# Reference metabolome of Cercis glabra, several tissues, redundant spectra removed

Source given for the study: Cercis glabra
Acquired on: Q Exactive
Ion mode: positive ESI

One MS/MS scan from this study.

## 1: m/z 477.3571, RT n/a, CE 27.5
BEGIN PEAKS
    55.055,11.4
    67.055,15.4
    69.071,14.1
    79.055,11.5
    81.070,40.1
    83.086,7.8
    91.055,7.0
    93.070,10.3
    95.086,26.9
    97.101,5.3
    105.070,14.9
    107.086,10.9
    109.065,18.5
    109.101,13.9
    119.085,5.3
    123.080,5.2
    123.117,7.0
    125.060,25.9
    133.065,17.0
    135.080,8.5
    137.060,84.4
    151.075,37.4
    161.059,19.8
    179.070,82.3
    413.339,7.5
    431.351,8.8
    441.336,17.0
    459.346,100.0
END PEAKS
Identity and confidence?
Composition C29H49O5+; not identified further. Estimated probability 0.94.
Peak assignments: 55.055 C4H7+; 67.055 C5H7+; 69.071 C5H9+; 79.055 C6H7+; 81.070 C6H9+; 83.086 C6H11+; 91.055 C7H7+; 93.070 C7H9+; 95.086 C7H11+; 97.101 C7H13+; 105.070 C8H9+; 107.086 C8H11+; 109.065 C7H9O+; 109.101 C8H13+; 119.085 C9H11+; 123.080 C8H11O+; 123.117 C9H15+; 125.060 C7H9O2+; 133.065 C9H9O+; 135.080 C9H11O+; 137.060 C8H9O2+; 151.075 C9H11O2+; 161.059 C10H9O2+; 179.070 C10H11O3+; 431.351 C28H47O3+ loss of CH2O2; 441.336 C29H45O3+ loss of 2 H2O; 459.346 C29H47O4+ loss of H2O
